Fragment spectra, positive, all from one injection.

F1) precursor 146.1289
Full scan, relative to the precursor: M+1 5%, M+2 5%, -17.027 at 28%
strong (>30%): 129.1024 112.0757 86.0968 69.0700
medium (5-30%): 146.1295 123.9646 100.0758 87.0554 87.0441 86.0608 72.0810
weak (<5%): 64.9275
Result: C6H16N3O+; most likely C6H15N3O as [M+H]+. No structure assigned. Estimated probability 0.85. Observed at 349 s. Collision energy 30.
Peak formulas, by exact mass: 146.1295 = precursor | 129.1024 = C6H13N2O+ (loss of NH3) | 100.0758 = C5H10NO+ (loss of CH6N2) | 87.0554 = C3H7N2O+ (loss of C3H9N) | 86.0968 = C5H12N+ (loss of CH4N2O) | 86.0608 = C4H8NO+ (loss of C2H8N2) | 72.0810 = C4H10N+ (loss of C2H6N2O) | 69.0700 = C5H9+ (loss of CH7N3O)
Possible structures for C6H15N3O [M+H]+ (probability): 0.18 5-aminopentylurea, NCCCCCNC(N)=O (in silico) | 0.82 something else

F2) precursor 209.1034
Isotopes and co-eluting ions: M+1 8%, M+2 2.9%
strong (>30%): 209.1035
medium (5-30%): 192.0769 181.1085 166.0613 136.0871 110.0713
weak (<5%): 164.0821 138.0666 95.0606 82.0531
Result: The ion is C9H13N4O2+. Likely class: Carboxylic acids and derivatives. Estimated probability 1.00. Observed at 349 s. Collision energy 30.
Peak formulas, by exact mass: 209.1035 = precursor | 192.0769 = C9H10N3O2+ (loss of NH3) | 181.1085 = C8H13N4O+ (loss of CO) | 166.0613 = C7H8N3O2+ (loss of C2H5N) | 164.0821 = C8H10N3O+ (loss of CH3NO) | 138.0666 = C6H8N3O+ (loss of C3H5NO) | 136.0871 = C7H10N3+ (loss of C2H3NO2) | 110.0713 = C5H8N3+ (loss of C4H5NO2) | 95.0606 = C5H7N2+ (loss of C4H6N2O2)

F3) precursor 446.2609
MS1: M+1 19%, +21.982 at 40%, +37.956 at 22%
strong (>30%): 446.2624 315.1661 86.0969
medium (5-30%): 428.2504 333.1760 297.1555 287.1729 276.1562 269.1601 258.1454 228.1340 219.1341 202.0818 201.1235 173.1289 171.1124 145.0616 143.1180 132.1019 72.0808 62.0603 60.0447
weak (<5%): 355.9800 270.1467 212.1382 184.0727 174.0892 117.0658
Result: C19H36N5O7+; most likely C19H35N5O7 as [M+H]+. No structure assigned. Estimated probability 0.96. Observed at 350 s. Collision energy 30.
Peak formulas, by exact mass: 446.2624 = precursor | 428.2504 = C19H34N5O6+ (loss of H2O) | 315.1661 = C13H23N4O5+ (loss of C6H13NO2) | 297.1555 = C13H21N4O4+ (loss of C6H15NO3) | 276.1562 = C11H22N3O5+ (loss of C8H14N2O2) | 258.1454 = C11H20N3O4+ (loss of C8H16N2O3) | 228.1340 = C10H18N3O3+ | 219.1341 = C9H19N2O4+ | 202.0818 = C7H12N3O4+ | 201.1235 = C9H17N2O3+ | 184.0727 = C7H10N3O3+ | 173.1289 = C8H17N2O2+ | 171.1124 = C8H15N2O2+ | 145.0616 = C5H9N2O3+ | 143.1180 = C7H15N2O+ | 132.1019 = C6H14NO2+ | 86.0969 = C5H12N+ | 72.0808 = C4H10N+ | 62.0603 = C2H8NO+ | 60.0447 = C2H6NO+

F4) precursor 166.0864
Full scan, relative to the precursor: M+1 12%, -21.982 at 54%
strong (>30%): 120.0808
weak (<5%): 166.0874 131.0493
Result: C9H11NO2, seen as [M+H]+; assigned to Phenylalanine, NC(Cc1ccccc1)C(=O)O. Estimated probability 0.94. Observed at 350 s. Collision energy 30.
Peak formulas, by exact mass: 166.0874 = precursor | 120.0808 = C8H10N+ phenylalanine immonium
Possible structures for C9H11NO2 [M+H]+ (probability): 0.94 Phenylalanine, NC(Cc1ccccc1)C(=O)O | 0.06 something else

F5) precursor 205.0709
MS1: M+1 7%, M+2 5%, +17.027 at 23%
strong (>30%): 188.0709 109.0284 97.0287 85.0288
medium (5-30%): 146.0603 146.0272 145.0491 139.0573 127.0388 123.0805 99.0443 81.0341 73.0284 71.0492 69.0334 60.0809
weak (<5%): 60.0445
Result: The ion is C8H13O6+. Estimated probability 1.00. Observed at 352 s. Collision energy 30.
Peak formulas, by exact mass: 145.0491 = C6H9O4+ (loss of C2H4O2) | 127.0388 = C6H7O3+ (loss of C2H6O3) | 109.0284 = C6H5O2+ (loss of C2H8O4) | 99.0443 = C5H7O2+ (loss of C3H6O4) | 97.0287 = C5H5O2+ (loss of C3H8O4) | 85.0288 = C4H5O2+ (loss of C4H8O4) | 81.0341 = C5H5O+ (loss of C3H8O5) | 73.0284 = C3H5O2+ (loss of C5H8O4) | 71.0492 = C4H7O+ (loss of C4H6O5) | 69.0334 = C4H5O+ (loss of C4H8O5)

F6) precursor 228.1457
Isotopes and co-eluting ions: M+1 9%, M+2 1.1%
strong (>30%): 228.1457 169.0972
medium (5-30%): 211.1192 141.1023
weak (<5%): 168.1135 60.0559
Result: C9H18N5O2+; most likely C9H17N5O2 as [M+H]+. No structure assigned. Estimated probability 0.99. Observed at 354 s. Collision energy 30.
Peak formulas, by exact mass: 228.1457 = precursor | 211.1192 = C9H15N4O2+ (loss of NH3) | 169.0972 = C8H13N2O2+ (loss of CH5N3) | 141.1023 = C7H13N2O+ (loss of C2H5N3O)
Possible structures for C9H17N5O2 [M+H]+ (probability): 0.15 CC1NC(=O)C(CCCNC(=N)N)NC1=O (in silico) | 0.03 CCN1C(=O)NC(=O)C1CCCN=C(N)N | 0.82 something else

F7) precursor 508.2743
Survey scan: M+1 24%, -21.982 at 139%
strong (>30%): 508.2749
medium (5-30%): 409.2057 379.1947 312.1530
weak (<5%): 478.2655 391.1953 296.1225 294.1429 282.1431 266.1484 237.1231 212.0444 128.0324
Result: C22H39N5NaO7+; most likely C22H39N5O7 as [M+Na]+. No structure assigned. Likely class: Polypeptides. Estimated probability 0.99. Observed at 355 s. Collision energy 30.
Peak formulas, by exact mass: 508.2749 = precursor | 409.2057 = C17H30N4NaO6+ (loss of C5H9NO) | 391.1953 = C17H28N4NaO5+ (loss of C5H11NO2) | 379.1947 = C16H28N4NaO5+ (loss of C6H11NO2) | 312.1530 = C12H23N3NaO5+ (loss of C10H16N2O2) | 294.1429 = C12H21N3NaO4+ | 282.1431 = C11H21N3NaO4+ | 266.1484 = C11H21N3NaO3+ | 237.1231 = C12H17N2O3+ | 128.0324 = C3H7NNaO3+
Possible structures for C22H39N5O7 [M+Na]+ (probability): 0.05 CCC(C)C(N)C(=O)NC(C)C(=O)NC(CO)C(=O)N1CCCC1C(=O)NC(C(=O)O)C(C)C (in silico) | 0.05 CC(C)CC(N)C(=O)NC(C)C(=O)NC(CO)C(=O)N1CCCC1C(=O)NC(C(=O)O)C(C)C (in silico) | 0.90 something else

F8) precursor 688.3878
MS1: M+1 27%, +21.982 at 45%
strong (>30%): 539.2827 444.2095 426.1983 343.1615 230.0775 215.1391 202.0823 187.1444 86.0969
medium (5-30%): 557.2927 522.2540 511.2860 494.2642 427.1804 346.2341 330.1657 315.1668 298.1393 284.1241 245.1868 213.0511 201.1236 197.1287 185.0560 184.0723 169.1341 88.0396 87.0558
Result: C30H54N7O11+; most likely C30H53N7O11 as [M+H]+. No structure assigned. Likely class: Carboxylic acids and derivatives. Estimated probability 0.94. Observed at 355 s. Collision energy 30.
Peak formulas, by exact mass: 557.2927 = C24H41N6O9+ (loss of C6H13NO2) | 539.2827 = C24H39N6O8+ (loss of C6H15NO3) | 511.2860 = C22H43N2O11+ (loss of C8H11N5) | 494.2642 = C28H36N3O5+ (loss of C2H18N4O6) | 444.2095 = C18H30N5O8+ | 346.2341 = C16H32N3O5+ | 343.1615 = C14H23N4O6+ | 330.1657 = C14H24N3O6+ | 315.1668 = C13H23N4O5+ | 298.1393 = C13H20N3O5+ | 284.1241 = C12H18N3O5+ | 245.1868 = C12H25N2O3+ | 230.0775 = C8H12N3O5+ | 215.1391 = C10H19N2O3+ | 213.0511 = C8H9N2O5+ | 202.0823 = C7H12N3O4+ | 201.1236 = C9H17N2O3+ | 197.1287 = C10H17N2O2+ | 187.1444 = C9H19N2O2+ | 185.0560 = C7H9N2O4+ | 184.0723 = C7H10N3O3+ | 169.1341 = C9H17N2O+ | 88.0396 = C3H6NO2+ | 87.0558 = C3H7N2O+ | 86.0969 = C5H12N+

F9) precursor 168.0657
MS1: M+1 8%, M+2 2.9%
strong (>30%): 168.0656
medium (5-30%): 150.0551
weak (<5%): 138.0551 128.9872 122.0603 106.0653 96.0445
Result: C8H10NO3+; most likely C8H9NO3 as [M+H]+. No structure assigned. Likely class: Pyridines and derivatives. Estimated probability 0.95. Observed at 356 s. Collision energy 30.
Peak formulas, by exact mass: 168.0656 = precursor | 150.0551 = C8H8NO2+ (loss of H2O) | 138.0551 = C7H8NO2+ (loss of CH2O) | 122.0603 = C7H8NO+ (loss of CH2O2) | 106.0653 = C7H8N+ (loss of CH2O3) | 96.0445 = C5H6NO+ (loss of C3H4O2)
Possible structures for C8H9NO3 [M+H]+ (probability): 0.14 Pyridoxal, Cc1ncc(CO)c(C=O)c1O | 0.86 something else

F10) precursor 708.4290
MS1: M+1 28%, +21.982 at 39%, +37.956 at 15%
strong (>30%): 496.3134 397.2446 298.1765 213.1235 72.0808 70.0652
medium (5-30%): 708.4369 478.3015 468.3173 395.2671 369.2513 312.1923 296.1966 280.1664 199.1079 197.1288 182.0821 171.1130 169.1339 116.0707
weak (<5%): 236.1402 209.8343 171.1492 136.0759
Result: C34H58N7O9+; most likely C34H57N7O9 as [M+H]+. No structure assigned. Likely class: Polypeptides. Estimated probability 0.98. Observed at 357 s. Collision energy 30.
Peak formulas, by exact mass: 708.4369 = precursor | 496.3134 = C24H42N5O6+ | 312.1923 = C15H26N3O4+ | 298.1765 = C14H24N3O4+ | 296.1966 = C15H26N3O3+ | 280.1664 = C14H22N3O3+ | 213.1235 = C10H17N2O3+ | 199.1079 = C9H15N2O3+ | 197.1288 = C10H17N2O2+ | 182.0821 = C9H12NO3+ | 171.1130 = C8H15N2O2+ | 169.1339 = C9H17N2O+ | 116.0707 = C5H10NO2+ | 72.0808 = C4H10N+ | 70.0652 = C4H8N+
Possible structures for C34H57N7O9 [M+H]+ (probability): 0.49 CC(C)C(NC(=O)C(NC(=O)C1CCCN1C(=O)C(N)C(C)O)C(C)C)C(=O)NC(C(=O)N1CCCC1C(=O)N1CCCC1C(=O)O)C(C)C | 0.51 something else

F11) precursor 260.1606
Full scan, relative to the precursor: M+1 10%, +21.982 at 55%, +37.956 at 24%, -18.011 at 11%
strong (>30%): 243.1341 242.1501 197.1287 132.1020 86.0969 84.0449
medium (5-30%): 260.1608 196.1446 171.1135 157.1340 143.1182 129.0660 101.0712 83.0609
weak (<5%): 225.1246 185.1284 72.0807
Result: C11H22N3O4+; most likely C11H21N3O4 as [M+H]+. No structure assigned. Likely class: Carboxylic acids and derivatives. Estimated probability 0.99. Observed at 358 s. Collision energy 30.
Peak formulas, by exact mass: 260.1608 = precursor | 243.1341 = C11H19N2O4+ (loss of NH3) | 242.1501 = C11H20N3O3+ (loss of H2O) | 197.1287 = C10H17N2O2+ (loss of CH5NO2) | 196.1446 = C10H18N3O+ (loss of CH2O2 + H2O) | 171.1135 = C8H15N2O2+ (loss of C3H7NO2) | 157.1340 = C8H17N2O+ (loss of C3H5NO3) | 143.1182 = C7H15N2O+ (loss of C4H7NO3) | 132.1020 = C6H14NO2+ (loss of C5H8N2O2) | 129.0660 = C5H9N2O2+ (loss of C6H13NO2) | 101.0712 = C4H9N2O+ (loss of C7H13NO3) | 86.0969 = C5H12N+ (loss of C6H10N2O4) | 84.0449 = C4H6NO+ (loss of C7H16N2O3) | 83.0609 = C4H7N2+ (loss of C7H15NO4) | 72.0807 = C4H10N+ (loss of C7H12N2O4)
Possible structures for C11H21N3O4 [M+H]+ (probability): 0.10 Gln-Ile, CCC(C)C(NC(=O)C(N)CCC(N)=O)C(=O)O | 0.06 Gln-Leu, CC(C)CC(NC(=O)C(N)CCC(N)=O)C(=O)O | 0.84 something else

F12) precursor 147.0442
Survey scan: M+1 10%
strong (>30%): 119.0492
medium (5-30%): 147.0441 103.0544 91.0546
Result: The ion is C9H7O2+. Possibly formed in the source. Estimated probability 1.00. Observed at 358 s. Collision energy 30.
Peak formulas, by exact mass: 147.0441 = precursor | 119.0492 = C8H7O+ (loss of CO) | 103.0544 = C8H7+ (loss of CO2) | 91.0546 = C7H7+ (loss of C2O2)

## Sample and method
MS platform: Thermo Q Exactive HF hybrid Orbitrap
Study design: Mice of the genetically resistant CBA/J strain were switched for two days to a free L-amino acid diet, a casein diet or vivarium chow, without infection. Small intestinal content metabolomics asks how dietary amino acids change the gut metabolome that supports Salmonella Typhimurium colonization.
Run type: pooled QC
Run details: material: Feces; chromatography: HILIC; XBridge BEH Amide (100 x 2.1mm,2.5um)
Project: Short-term alterations in dietary amino acids override host genetic susceptibility and reveal mechanisms of Salmonella Typhimurium small intestine colonization
